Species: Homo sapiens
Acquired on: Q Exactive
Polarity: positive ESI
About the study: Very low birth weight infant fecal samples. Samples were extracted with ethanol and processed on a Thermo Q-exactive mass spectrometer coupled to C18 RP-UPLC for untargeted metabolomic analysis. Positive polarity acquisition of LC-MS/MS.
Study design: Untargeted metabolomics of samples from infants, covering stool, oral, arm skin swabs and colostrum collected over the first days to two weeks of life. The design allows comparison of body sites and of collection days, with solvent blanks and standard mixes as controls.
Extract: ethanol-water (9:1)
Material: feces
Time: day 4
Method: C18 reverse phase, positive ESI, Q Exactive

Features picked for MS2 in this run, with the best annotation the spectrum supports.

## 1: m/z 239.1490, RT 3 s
59.0497|13 [C3H7O+]
73.0289|16 [C3H5O2+]
87.0443|5 [C4H7O2+]
89.0600|100 [C4H9O2+]
105.0338|31 [C7H5O+]
133.0862|44 [C6H13O3+]
151.0969|5 [C6H15O4+]
163.0759|28
195.1230|31 [C8H19O5+]
239.1476|9 [precursor]
Annotation: The ion is C10H23O6+. May be an in-source fragment. Estimated probability 1.00.

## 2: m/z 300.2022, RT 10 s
81.0703|10 [C6H9+]
87.0443|4 [C4H7O2+]
89.0600|100 [C4H9O2+ (*CCOCCO)]
95.0858|3
131.0858|3
133.0861|45 [C6H13O3+ (*CCOCCOCCO)]
177.1126|13
281.2266|4
283.1753|42 [C12H27O7+]
284.1786|5
Annotation: [M+NH4]+ of C12H26O7: Hexaethylene glycol, OCCOCCOCCOCCOCCOCCO. Estimated probability 0.92.
Structure candidates for C12H26O7 [M+NH4]+, most likely first: 92% Hexaethylene glycol, OCCOCCOCCOCCOCCOCCO; 8% other

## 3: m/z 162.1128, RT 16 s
60.0813|19 [C3H10N+]
85.0287|6 [C4H5O2+]
102.0915|6 [C5H12NO+]
103.0391|24 [C4H7O3+]
105.0336|1
133.0347|7
134.0358|1
135.0320|1
151.0454|1
162.1127|100 [precursor]
Annotation: The ion is C7H16NO3+. Estimated probability 1.00.

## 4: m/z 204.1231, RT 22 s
60.0814|19 [C3H10N+ protonated trimethylamine]
85.0287|100 [C4H5O2+ acylcarnitine marker]
86.0320|4
97.0287|2
100.0759|15
144.1022|4 [C7H14NO2+]
145.0499|18 [C6H9O4+ (*CC(CC(=O)O)OC(C)=O)]
158.1176|2
158.1292|3
204.1223|46 [precursor]
Annotation: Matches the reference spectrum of Acetylcarnitine. Formula C9H18NO4, ion [M]+, structure CC(=O)OC(CC(=O)O)C[N+](C)(C)C. Shorthand CAR 2:0.

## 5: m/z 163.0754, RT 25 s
84.9600|8
85.0287|5 [C4H5O2+]
97.0079|3
99.0445|3
103.0393|5
105.0338|100 [C7H5O+]
106.0371|9
120.0811|5
145.0076|3
163.0757|33 [precursor]
Annotation: The ion is C10H11O2+. May be an in-source fragment. Estimated probability 0.99.

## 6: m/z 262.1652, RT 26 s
59.0498|4
60.0814|12 [C3H10N+]
85.0288|100 [C4H5O2+]
86.0320|4
87.0444|4
144.1024|4 [C7H14NO2+]
145.0499|25 [C6H9O4+]
149.0129|3
185.0814|6 [C9H13O4+]
262.1653|93 [precursor]
Annotation: Fragments are those of a acylcarnitine. Mass fits CAR 5:0;O, C12H23NO5, as [M+H]+. The places of the oxygens and of any double bond are not determined.

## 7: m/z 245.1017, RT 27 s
75.0445|29 [C3H7O2+]
125.0600|28 [C7H9O2+]
132.0658|10
152.0472|19 [C8H8O3+•]
153.0551|100 [C8H9O3+]
167.0706|14 [C9H11O3+]
169.0500|21 [C8H9O4+]
181.0499|15 [C9H9O4+]
213.0755|24 [C10H13O5+]
245.0998|24 [precursor]
Annotation: Ion C11H17O6+, likely [M+H]+ of C11H16O6; structure open. Estimated probability 0.95.

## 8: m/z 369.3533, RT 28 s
81.0703|33 [C6H9+]
87.0443|38
95.0859|53 [C7H11+]
109.1015|44 [C8H13+]
135.1171|67 [C10H15+]
140.0684|41
147.1171|87 [C11H15+]
161.1330|74 [C12H17+]
175.1489|35 [C13H19+]
369.3531|100 [precursor]
Annotation: The ion is C27H45+. Estimated probability 1.00.

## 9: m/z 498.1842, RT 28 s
85.0289|15 [C4H5O2+]
97.0286|5 [C5H5O2+]
125.0237|18 [C6H5O3+]
127.0390|3
145.0497|11 [C6H9O4+]
157.0500|100 [C7H9O4+]
158.0530|4
239.0562|3
255.0846|4
325.0901|23
Annotation: Ion C19H32NO14+, likely [M+NH4]+ of C19H28O14; structure open. Estimated probability 0.97.
Structure candidates for C19H28O14 [M+NH4]+, most likely first: 9% COc1cc(OC2OC(COC3OC(CO)C(O)C(O)C3O)C(O)C(O)C2O)cc(O)c1O (in silico); 4% COc1c(O)cc(OC2OC(COC3OC(CO)C(O)C(O)C3O)C(O)C(O)C2O)cc1O (in silico); 87% other

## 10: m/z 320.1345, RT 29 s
85.0287|23 [C4H5O2+]
97.0286|5 [C5H5O2+]
109.0287|43 [C6H5O2+]
110.0321|4
127.0394|6 [C6H7O3+]
141.0549|100 [C7H9O3+]
142.0584|8
145.0499|10 [C6H9O4+]
161.0193|7
188.0548|22 [C7H10NO5+]
Annotation: The ion is C13H22NO8+. Estimated probability 1.00.

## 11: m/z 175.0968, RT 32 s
69.0703|25 [C5H9+]
87.0443|57 [C4H7O2+]
97.0651|84 [C6H9O+]
101.0600|28 [C5H9O2+]
111.0807|70 [C7H11O+]
115.0756|99 [C6H11O2+]
125.0028|34
129.0549|42 [C6H9O3+]
139.0757|100 [C8H11O2+]
157.0864|57 [C8H13O3+]
Annotation: The ion is C8H15O4+. Estimated probability 1.00.

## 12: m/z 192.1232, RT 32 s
87.0444|44 [C4H7O2+]
97.0650|29 [C6H9O+]
111.0807|28 [C7H11O+]
115.0756|29 [C6H11O2+]
129.0548|38 [C6H9O3+]
139.0756|88 [C8H11O2+]
157.0864|100 [C8H13O3+]
164.9848|38
173.0128|17
175.0971|25 [C8H15O4+]
Annotation: Ion C8H18NO4+, likely [M+NH4]+ of C8H14O4; structure open. Estimated probability 0.99.

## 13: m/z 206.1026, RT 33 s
81.0702|20 [C6H9+]
120.0811|37
125.0599|66 [C7H9O2+]
128.1073|10
129.0548|12 [C6H9O3+]
143.0709|16 [C7H11O3+]
153.0553|15 [C8H9O3+]
166.0863|11
171.0656|100 [C8H11O4+]
189.0770|15 [C8H13O5+]
Annotation: Ion C8H16NO5+, likely [M+NH4]+ of C8H12O5; structure open. Estimated probability 0.96.

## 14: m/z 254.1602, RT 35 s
57.0705|12 [C4H9+]
71.0860|6 [C5H11+]
87.0444|100 [C4H7O2+]
89.0600|6 [C4H9O2+]
103.0391|13 [C4H7O3+]
131.0705|10 [C6H11O3+]
163.0973|25 [C7H15O4+]
209.1023|27 [C8H17O6+]
213.9235|19
237.0737|7
Annotation: Ion C10H24NO6+, likely [M+NH4]+ of C10H20O6; structure open. Estimated probability 0.94.

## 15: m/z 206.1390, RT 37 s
58.0657|12 [C3H8N+]
74.0241|10 [C2H4NO2+]
76.0761|100 [C3H10NO+]
102.0552|23 [C4H8NO2+ (*C(=O)NCCCO)]
113.0599|8 [C6H9O2+]
125.0600|8
170.1179|16 [C9H16NO2+]
171.0656|16
188.1285|34 [C9H18NO3+]
206.1391|68 [precursor]
Annotation: Putatively Dexpanthenol (C9H19NO4, [M+H]+): CC(C)(CO)C(O)C(=O)NCCCO

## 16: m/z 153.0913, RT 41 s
59.0498|100 [C3H7O+]
60.0531|5
93.0701|4 [C7H9+]
95.0494|18 [C6H7O+]
111.0807|11 [C7H11O+]
112.0284|5
112.0396|6
117.0913|8
125.0600|4 [C7H9O2+]
153.0915|6 [precursor]
Annotation: The ion is C9H13O2+. Estimated probability 0.98.

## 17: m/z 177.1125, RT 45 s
58.0657|9
95.0857|7 [C7H11+]
97.0650|100 [C6H9O+]
98.0683|7
119.0493|22
123.0805|9 [C8H11O+]
141.0549|7
141.0911|82 [C8H13O2+]
142.0946|9
149.0124|17
Annotation: Ion C8H17O4+, likely [M+H]+ of C8H16O4; structure open. Estimated probability 0.95.
Structure candidates for C8H16O4 [M+H]+, most likely first: 18% CC(O)C1(O)CCC(O)OC1C (in silico); 4% 2,3-Dihydropyrenophorolic acid, CC(O)CCC(O)CCC(=O)O; 78% other

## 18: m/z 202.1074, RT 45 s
86.0602|76 [C4H8NO+]
99.0442|100 [C5H7O2+]
109.0649|30 [C7H9O+]
125.0598|29 [C7H9O2+]
139.0755|36 [C8H11O2+]
149.0598|30 [C9H9O2+]
155.0707|31 [C8H11O3+]
167.0707|46 [C9H11O3+]
184.0968|47 [C9H14NO3+]
185.0814|38 [C9H13O4+]
Annotation: The ion is C9H16NO4+. Estimated probability 1.00.

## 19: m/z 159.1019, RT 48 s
55.9350|13
71.0496|14 [C4H7O+]
95.0857|15 [C7H11+]
97.0650|100 [C6H9O+]
113.0599|23 [C6H9O2+]
113.9639|55
125.0027|21
128.9509|18
131.9744|19
141.0912|49 [C8H13O2+]
Annotation: Ion C8H15O3+, likely [M+H]+ of C8H14O3; structure open. Estimated probability 0.95.

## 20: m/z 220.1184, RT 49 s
87.0443|26 [C4H7O2+]
121.0650|18 [C8H9O+]
125.0599|12 [C7H9O2+]
139.0756|23 [C8H11O2+]
143.0706|22 [C7H11O3+]
149.0601|21 [C9H9O2+]
167.0706|38 [C9H11O3+]
185.0812|100 [C9H13O4+]
186.0848|10
203.0917|18 [C9H15O5+]
Annotation: Ion C9H18NO5+, likely [M+NH4]+ of C9H14O5; structure open. Estimated probability 0.99.

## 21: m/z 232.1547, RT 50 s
69.0704|21 [C5H9+]
81.0702|15 [C6H9+]
85.0286|100 [C4H5O2+]
97.0650|19 [C6H9O+]
99.0442|14 [C5H7O2+]
155.0710|18 [C8H11O3+]
173.0810|15 [C8H13O4+]
197.0811|17
215.0899|43
232.1545|54 [precursor]
Annotation: Level 3: CAR 4:0 | C11H21NO4 | [M+H]+.

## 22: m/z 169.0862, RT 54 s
81.0702|44 [C6H9+]
95.0857|38 [C7H11+]
99.0806|24 [C6H11O+]
109.0650|77 [C7H9O+]
123.0806|69 [C8H11O+]
137.0235|38
141.0548|37 [C7H9O3+]
141.0912|100 [C8H13O2+]
151.0757|32 [C9H11O2+]
169.0862|23 [precursor]
Annotation: The ion is C9H13O3+. Estimated probability 1.00.

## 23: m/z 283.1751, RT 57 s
73.0288|9
87.0443|12 [C4H7O2+]
89.0599|100 [C4H9O2+]
133.0862|51 [C6H13O3+]
163.0755|6
177.1125|8 [C8H17O4+]
239.1492|30 [C10H23O6+]
242.9954|14
265.1032|4
283.1734|5 [precursor]
Annotation: Formula C12H26O7, ion [M+H]+. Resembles Hexaethylene glycol (OCCOCCOCCOCCOCCOCCO) but not peak for peak; possibly an isomer.

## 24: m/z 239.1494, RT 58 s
59.0497|34 [C3H7O+]
73.0288|11 [C3H5O2+]
89.0599|100 [C4H9O2+]
105.0337|65 [C7H5O+]
133.0861|43 [C6H13O3+]
149.0601|7
163.0757|66
164.0786|7
195.1231|29 [C8H19O5+]
239.1493|7 [precursor]
Annotation: The ion is C10H23O6+. May be an in-source fragment. Estimated probability 0.97.

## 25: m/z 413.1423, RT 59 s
87.0442|1 [C4H7O2+]
140.0682|11
183.0995|1 [C8H16NaO3+]
185.0422|3 [C6H10NaO5+]
189.0525|4 [C9H10NaO3+]
250.0817|9 [C11H15NaO5+•]
251.0889|14 [C11H16NaO5+]
252.0923|3
253.1058|1 [C11H18NaO5+]
413.1425|100 [precursor]
Annotation: Ion C17H26NaO10+, likely [M+Na]+ of C17H26O10; structure open. Estimated probability 0.98.
Structure candidates for C17H26O10 [M+Na]+, most likely first: 48% COc1cc(CC(O)CO)cc(OC)c1OC1OC(CO)C(O)C(O)C1O; 52% other

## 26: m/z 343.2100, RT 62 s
89.0599|8 [C4H9O2+]
105.0337|35 [C7H5O+]
106.0373|3
133.0863|5 [C6H13O3+]
140.0684|5
163.0757|52 [C10H11O2+]
164.0792|4
183.0995|100 [C8H16NaO3+]
184.1029|9
327.2021|3
Annotation: The ion is C16H32NaO6+. Estimated probability 0.97.

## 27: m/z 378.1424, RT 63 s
85.0287|11 [C4H5O2+]
95.0492|6 [C6H7O+]
123.0441|11 [C7H7O2+]
140.0471|40 [C7H8O3+•]
155.0705|58 [C8H11O3+]
156.0742|6
180.0869|5 [C6H14NO5+]
181.0500|10 [C9H9O4+]
199.0604|100 [C9H11O5+]
200.0638|7
Annotation: Glucosyringic acid, COc1cc(C(=O)O)cc(OC)c1OC1OC(CO)C(O)C(O)C1O or a close isomer (C15H20O10, [M+NH4]+). Estimated probability 0.94.
Structure candidates for C15H20O10 [M+NH4]+, most likely first: 40% Glucosyringic acid, COc1cc(C(=O)O)cc(OC)c1OC1OC(CO)C(O)C(O)C1O; 12% Benzoic acid + 1O, 2MeO, O-Hex, COc1cc(C(=O)OC2OC(CO)C(O)C(O)C2O)cc(OC)c1O; 48% other

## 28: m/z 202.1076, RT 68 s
99.0444|21 [C5H7O2+]
101.0599|22 [C5H9O2+]
111.0443|27 [C6H7O2+]
113.0601|17 [C6H9O2+]
121.0650|19 [C8H9O+]
125.0599|39 [C7H9O2+]
139.0754|23 [C8H11O2+]
149.0600|43 [C9H9O2+]
167.0706|100 [C9H11O3+]
185.0811|94 [C9H13O4+]
Annotation: The ion is C9H16NO4+. Estimated probability 1.00.

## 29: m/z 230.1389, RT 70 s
93.0700|27 [C7H9+]
97.0650|100 [C6H9O+]
111.0806|23 [C7H11O+]
116.0707|28
133.1013|92 [C10H13+]
135.0804|37 [C9H11O+]
139.0753|35 [C8H11O2+]
167.1071|31 [C10H15O2+]
175.1121|58
193.1227|64
Annotation: The ion is C11H20NO4+. Estimated probability 1.00.

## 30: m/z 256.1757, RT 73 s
89.0599|100 [C4H9O2+ (*CCOCCO)]
90.0632|5
133.0861|63 [C6H13O3+ (*CCOCCOCCO)]
134.0892|4
140.0683|7
151.0967|6 [C6H15O4+ (*OCCOCCOCCO)]
177.1124|8 [C8H17O4+ (*CCOCCOCCOCCO)]
195.1230|4 [C8H19O5+ (*OCCOCCOCCOCCO)]
239.1491|70 [C10H23O6+]
240.1525|9
Annotation: [M+NH4]+ of C10H22O6: pentaethylene glycol, OCCOCCOCCOCCOCCO. Class: Organooxygen compounds. Estimated probability 0.91.
Structure candidates for C10H22O6 [M+NH4]+, most likely first: 91% pentaethylene glycol, OCCOCCOCCOCCOCCO; 9% other

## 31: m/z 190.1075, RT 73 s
97.1013|22 [C7H13+]
105.9631|21
109.0650|21 [C7H9O+]
116.9661|26
127.0754|58 [C7H11O2+]
137.0599|67 [C8H9O2+]
139.9821|46
155.0707|36 [C8H11O3+]
167.9772|74
173.0811|100 [C8H13O4+]
Annotation: Ion C8H16NO4+, likely [M+NH4]+ of C8H12O4; structure open. Estimated probability 0.97.

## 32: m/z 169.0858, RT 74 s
81.0702|44 [C6H9+]
95.0857|50 [C7H11+]
105.0700|53 [C8H9+]
109.0650|76 [C7H9O+]
123.0806|85 [C8H11O+]
125.0598|65 [C7H9O2+]
133.0649|84 [C9H9O+]
141.0547|86 [C7H9O3+]
151.0756|100 [C9H11O2+]
169.0861|42 [precursor]
Annotation: The ion is C9H13O3+. Estimated probability 1.00.

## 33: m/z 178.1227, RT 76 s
58.0657|15 [C3H8N+]
73.0288|6
91.0543|15 [C7H7+]
119.0493|45 [C8H7O+]
120.0526|4
128.9509|4
136.0759|100 [C8H10NO+]
137.0793|10
149.0124|10
178.1228|82 [precursor]
Annotation: The ion is C11H16NO+. Estimated probability 1.00.
Structure candidates, most likely first: 16% Deterenol, CC(C)NCC(O)c1ccc(O)cc1 as [M+H-H2O]+; 9% trimethyl(phenacyl)azanium, C[N+](C)(C)CC(=O)c1ccccc1 as [M]+; 75% other

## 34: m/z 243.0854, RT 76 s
140.0469|50 [C7H8O3+•]
155.0705|100 [C8H11O3+]
165.0549|23 [C9H9O3+]
181.0497|59 [C9H9O4+]
193.0497|26 [C10H9O4+]
197.0485|29
207.0652|25 [C11H11O4+]
215.0594|59
225.0761|20 [C11H13O5+]
243.0853|16 [precursor]
Annotation: Ion C11H15O6+, likely [M+H]+ of C11H14O6; structure open. Class: Organooxygen compounds. Estimated probability 0.96.
Structure candidates for C11H14O6 [M+H]+, most likely first: 48% 2,3-dihydroxy-1-(4-hydroxy-3,5-dimethoxyphenyl)propan-1-one, COc1cc(C(=O)C(O)CO)cc(OC)c1O; 4% methyl 2-hydroxy-2-(4-hydroxy-3,5-dimethoxyphenyl)acetate, COC(=O)C(O)c1cc(OC)c(O)c(OC)c1; 48% other

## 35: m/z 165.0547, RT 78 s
87.0443|17
95.0493|26 [C6H7O+]
105.0337|41 [C7H5O+]
106.0369|20
119.0493|34 [C8H7O+]
123.0442|100 [C7H7O2+]
123.0806|39
124.0872|24
147.0442|27 [C9H7O2+]
147.0806|17
Annotation: The ion is C9H9O3+. Estimated probability 1.00.

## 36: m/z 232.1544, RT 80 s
95.0493|100 [C6H7O+]
99.0442|59 [C5H7O2+]
109.0651|49 [C7H9O+]
113.0598|98 [C6H9O2+]
127.0755|35 [C7H11O2+]
137.0598|37 [C8H9O2+]
151.0754|36 [C9H11O2+]
155.0707|55 [C8H11O3+]
197.0811|55
215.0910|50
Annotation: Ion C11H22NO4+, likely [M+NH4]+ of C11H18O4; structure open. Estimated probability 0.93.

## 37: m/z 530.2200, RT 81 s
137.0600|90 [C8H9O2+]
138.0634|7
140.0685|6
167.0706|100 [C9H11O3+]
168.0735|4
303.1231|11 [C17H19O5+]
315.1236|9
333.1353|4
Annotation: Ion C24H36NO12+, likely [M+NH4]+ of C24H32O12; structure open. Estimated probability 0.99.

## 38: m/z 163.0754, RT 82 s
80.9453|9
84.9599|9
105.0337|100 [C7H5O+]
106.0370|8
116.9662|16
138.9862|3
139.9823|53
140.9824|4
145.0078|3
163.0755|30 [precursor]
Annotation: The ion is C10H11O2+. May be an in-source fragment. Estimated probability 1.00.
